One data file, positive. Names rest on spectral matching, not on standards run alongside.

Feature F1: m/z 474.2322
[81.071, 108]; [84.082, 97]; [99.045, 76] C5H7O2+; [102.093, 106]; [115.040, 72] C5H7O3+; [123.117, 335] C9H15+; [159.031, 35]; [159.065, 232] C7H11O4+; [203.058, 134] C11H9NO3+•; [216.123, 999] C10H18NO4+; [217.130, 81]; [260.112, 591]; [261.120, 72]; [474.233, 583] C22H36NO10+ (precursor)
Identity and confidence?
Ion formula C22H36NO10+; adduct and structure open. This ion alone may not settle the call. (p = 0.91). Retention time: 2.5 min.

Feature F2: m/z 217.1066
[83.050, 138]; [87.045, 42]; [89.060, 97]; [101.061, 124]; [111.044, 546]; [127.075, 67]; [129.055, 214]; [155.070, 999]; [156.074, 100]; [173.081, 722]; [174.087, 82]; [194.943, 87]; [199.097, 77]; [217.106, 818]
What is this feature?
No confident match or formula. Retention time: 2.9 min.

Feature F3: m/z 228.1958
[81.070, 357] C6H9+; [83.086, 349] C6H11+; [93.070, 131] C7H9+; [95.086, 999] C7H11+; [97.102, 292] C7H13+; [109.101, 611] C8H13+; [119.086, 172] C9H11+; [133.103, 186]; [137.096, 113]; [147.117, 122] C11H15+; [175.151, 694]; [176.154, 95]; [193.159, 280] C13H21O+; [228.198, 137] C13H26NO2+ (precursor)
Which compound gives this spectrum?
Ion formula C13H26NO2+; adduct and structure open. Likely class: Fatty Acyls. (p = 1.00). Retention time: 4.5 min.

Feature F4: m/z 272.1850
[84.961, 153]; [139.076, 41] C8H11O2+; [150.105, 37]; [151.150, 37]; [192.914, 101]; [195.138, 999] C12H19O2+; [196.141, 184]; [210.924, 36]; [228.198, 44]; [232.932, 120]; [248.903, 36]; [250.943, 86]; [255.159, 474]; [256.167, 104]
What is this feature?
Likely formula C14H22O4 ([M+NH4]+, ion C14H26NO4+). (p = 0.97). Retention time: 4.5 min.

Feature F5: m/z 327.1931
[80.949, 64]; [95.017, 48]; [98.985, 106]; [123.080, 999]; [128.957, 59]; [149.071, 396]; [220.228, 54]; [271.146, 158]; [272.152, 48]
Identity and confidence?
No confident match or formula. Retention time: 5.5 min.

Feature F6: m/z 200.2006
[83.086, 45] C6H11+; [88.076, 128] C4H10NO+; [95.086, 23] C7H11+; [97.102, 43] C7H13+; [100.076, 27] C5H10NO+; [102.092, 76] C5H12NO+; [114.055, 22]; [116.107, 23] C6H14NO+; [128.951, 42]; [135.947, 19]; [146.963, 35]; [153.958, 17]; [158.963, 18]; [200.201, 999] C12H26NO+ (precursor)
Best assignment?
Likely formula C12H25NO ([M+H]+, ion C12H26NO+). (p = 0.96). Retention time: 5.9 min.
Candidates for C12H25NO [M+H]+, with the chance of each: 0.30 N,N-Dimethyldecanamide, CCCCCCCCCC(=O)N(C)C | 0.10 Dodecanamide, CCCCCCCCCCCC(N)=O | 0.60 not listed

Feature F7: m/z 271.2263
[81.070, 779] C6H9+; [83.087, 758] C6H11+; [85.102, 639] C6H13+; [95.086, 970] C7H11+; [97.101, 855] C7H13+; [99.081, 706] C6H11O+; [109.101, 635] C8H13+; [111.117, 500] C8H15+; [113.098, 725] C7H13O+; [121.101, 510] C9H13+; [123.117, 414] C9H15+; [217.195, 604]; [235.205, 410]; [271.227, 999] C16H31O3+ (precursor)
What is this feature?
Likely formula C16H30O3 ([M+H]+, ion C16H31O3+). (p = 0.92). Retention time: 6.3 min.

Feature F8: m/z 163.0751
[95.050, 26]; [100.025, 35]; [105.034, 999] C7H5O+; [106.037, 79]; [107.061, 21]; [113.964, 106]; [116.966, 47]; [122.071, 37]; [131.974, 50]; [139.982, 84]; [148.087, 23]; [163.075, 253] C10H11O2+ (precursor)
Annotation?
Ion formula C10H11O2+; adduct and structure open. (p = 0.94). Retention time: 6.5 min.
Candidates, with the chance of each: 0.05 3-hydroxypropyl benzoate, O=C(OCCCO)c1ccccc1 as [M+H-H2O]+ | 0.05 Benzoylacetone, CC(=O)CC(=O)c1ccccc1 as [M+H]+ | 0.04 Allyl benzoate, C=CCOC(=O)c1ccccc1 as [M+H]+ | 0.86 not listed

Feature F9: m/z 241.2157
[81.070, 873] C6H9+; [83.087, 737]; [85.102, 219] C6H13+; [93.071, 348] C7H9+; [95.086, 999] C7H11+; [97.102, 765] C7H13+; [107.087, 491] C8H11+; [109.102, 936] C8H13+; [121.103, 523] C9H13+; [123.118, 421] C9H15+; [135.082, 566]; [135.117, 292]; [149.134, 270]; [241.216, 858] C15H29O2+ (precursor)
What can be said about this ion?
Ion formula C15H29O2+; adduct and structure open. (p = 1.00). Retention time: 6.6 min.

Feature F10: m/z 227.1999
[81.070, 430] C6H9+; [83.087, 999] C6H11+; [90.977, 304]; [93.070, 295] C7H9+; [95.086, 751] C7H11+; [97.102, 830] C7H13+; [107.087, 346] C8H11+; [109.103, 427]; [111.117, 412] C8H15+; [121.103, 429]; [135.117, 606]; [149.134, 288]; [191.179, 822]; [209.190, 639] C14H25O+
What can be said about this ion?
Ion formula C14H27O2+; adduct and structure open. This ion alone may not settle the call. (p = 0.98). Retention time: 6.8 min.

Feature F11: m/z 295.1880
[81.071, 322] C6H9+; [83.087, 202] C6H11+; [90.978, 126]; [93.071, 80] C7H9+; [95.086, 327] C7H11+; [97.103, 158] C7H13+; [107.087, 76] C8H11+; [109.103, 176]; [121.102, 118] C9H13+; [123.118, 133] C9H15+; [135.118, 89] C10H15+; [219.214, 155]; [237.222, 74]; [295.189, 999] C15H28NaO4+ (precursor)
What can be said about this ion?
Ion formula C15H28NaO4+; adduct and structure open. This ion alone may not settle the call. (p = 0.93). Retention time: 7.0 min.

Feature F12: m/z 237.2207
[81.071, 641]; [83.086, 652] C6H11+; [89.061, 475]; [95.086, 999] C7H11+; [97.103, 442] C7H13+; [105.034, 770]; [107.087, 429] C8H11+; [109.102, 724] C8H13+; [121.102, 349] C9H13+; [123.118, 404] C9H15+; [135.117, 560] C10H15+; [210.922, 648]; [219.211, 790] C16H27+; [237.221, 942] C16H29O+ (precursor)
Identity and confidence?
Ion formula C16H29O+; adduct and structure open. (p = 1.00). Retention time: 7.0 min.

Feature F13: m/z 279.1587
[81.070, 91] C6H9+; [83.086, 53]; [85.102, 28]; [95.086, 103] C7H11+; [97.102, 62]; [107.086, 22]; [109.101, 60] C8H13+; [111.118, 21]; [123.117, 28] C9H15+; [133.101, 20] C10H13+; [149.023, 999] C8H5O3+; [150.027, 106]; [155.143, 29]; [245.226, 25]
What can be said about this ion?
C16H22O4, [M+H]+: Dibutyl phthalate or an isomer (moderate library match). CCCCOC(=O)c1ccccc1C(=O)OCCCC. Compound class: Benzenoids / Benzene and substituted derivatives. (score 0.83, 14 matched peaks). Retention time: 7.2 min.

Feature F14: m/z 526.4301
[85.102, 61] C6H13+; [89.060, 999]; [96.008, 43]; [97.103, 37]; [133.088, 470]; [177.114, 165]; [271.265, 50] C17H35O2+; [328.207, 56]; [509.410, 58]
Annotation?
Likely formula C27H56O8 ([M+NH4]+, ion C27H60NO8+). Likely class: Organooxygen compounds. (p = 0.94). Retention time: 7.4 min.
Candidates for C27H56O8 [M+NH4]+, with the chance of each: 0.19 CCCCCCCCCCCCCOCCOCCOCCOCCOCCOCCOCCO | 0.10 CCCCCCCCCCCC(C)OCCOCCOCCOCCOCCOCCOCCO (in silico) | 0.71 not listed

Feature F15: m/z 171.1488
[83.050, 65] C5H7O+; [83.086, 167] C6H11+; [89.071, 710] C3H9N2O+; [90.076, 39]; [97.102, 47] C7H13+; [101.060, 89]; [111.044, 94]; [111.092, 79] C6H11N2+; [113.108, 115] C6H13N2+; [129.055, 70]; [149.942, 42]; [154.134, 97]; [155.072, 106]; [171.149, 999] C9H19N2O+ (precursor)
What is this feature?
Likely formula C9H18N2O ([M+H]+, ion C9H19N2O+). (p = 0.97). Retention time: 7.7 min.

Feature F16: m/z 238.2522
[81.070, 538] C6H9+; [83.086, 363] C6H11+; [85.102, 999] C6H13+; [89.061, 222]; [95.086, 843] C7H11+; [97.102, 190] C7H13+; [105.035, 204]; [107.087, 75]; [109.102, 485] C8H13+; [123.118, 224] C9H15+; [135.118, 72]; [192.914, 248]; [198.224, 77]; [210.925, 270]
What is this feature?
Ion formula C16H32N+; adduct and structure open. (p = 0.96). Retention time: 7.8 min.
Candidates for C16H33NO [M+H-H2O]+, with the chance of each: 0.19 Palmitamide, CCCCCCCCCCCCCCCC(N)=O | 0.81 not listed

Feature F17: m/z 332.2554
[81.071, 25] C6H9+; [83.087, 25] C6H11+; [85.102, 25] C6H13+; [95.087, 79]; [109.103, 61]; [119.087, 18]; [121.102, 16] C9H13+; [123.118, 43] C9H15+; [137.134, 17] C10H17+; [149.061, 50]; [286.251, 230] C18H33NNa+; [287.259, 66]; [313.278, 30]; [332.256, 999] C19H35NNaO2+ (precursor)
What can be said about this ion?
Ion formula C19H35NNaO2+; adduct and structure open. This ion alone may not settle the call. (p = 0.97). Retention time: 8.3 min.

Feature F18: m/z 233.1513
[109.076, 458] C6H9N2+; [110.072, 740] C5H8N3+; [111.092, 510] C6H11N2+; [112.087, 631] C5H10N3+; [124.087, 456] C6H10N3+; [136.087, 404] C7H10N3+; [149.084, 404]; [150.105, 587]; [151.100, 599]; [175.100, 501]; [190.109, 417] C9H12N5+; [191.129, 399] C10H15N4+; [192.127, 510]; [233.152, 999] C11H17N6+ (precursor)
Identity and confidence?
Ion formula C11H17N6+; adduct and structure open. This ion alone may not settle the call. (p = 0.94). Retention time: 9.1 min.

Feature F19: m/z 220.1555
[85.077, 273] C4H9N2+; [97.076, 313] C5H9N2+; [109.077, 256] C6H9N2+; [110.072, 526] C5H8N3+; [111.093, 373]; [112.087, 999] C5H10N3+; [136.089, 449]; [137.084, 570]; [138.102, 570] C7H12N3+; [177.113, 343]; [178.111, 435]; [179.093, 410]; [179.132, 380]; [220.156, 506] C11H18N5+ (precursor)
Which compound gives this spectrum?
Ion formula C11H18N5+; adduct and structure open. This ion alone may not settle the call. (p = 0.98). Retention time: 9.4 min.

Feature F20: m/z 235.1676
[97.077, 379] C5H9N2+; [109.076, 387] C6H9N2+; [110.072, 779] C5H8N3+; [111.093, 578]; [112.087, 679] C5H10N3+; [122.071, 663] C6H8N3+; [124.087, 404] C6H10N3+; [138.103, 424] C7H12N3+; [149.082, 596] C7H9N4+; [150.104, 362]; [151.098, 440] C7H11N4+; [177.113, 483]; [190.109, 579] C9H12N5+; [235.169, 999] C11H19N6+ (precursor)
What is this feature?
Ion formula C11H19N6+; adduct and structure open. This ion alone may not settle the call. (p = 0.95). Retention time: 9.5 min.

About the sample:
Species: Homo sapiens
MS platform: Q Exactive
Study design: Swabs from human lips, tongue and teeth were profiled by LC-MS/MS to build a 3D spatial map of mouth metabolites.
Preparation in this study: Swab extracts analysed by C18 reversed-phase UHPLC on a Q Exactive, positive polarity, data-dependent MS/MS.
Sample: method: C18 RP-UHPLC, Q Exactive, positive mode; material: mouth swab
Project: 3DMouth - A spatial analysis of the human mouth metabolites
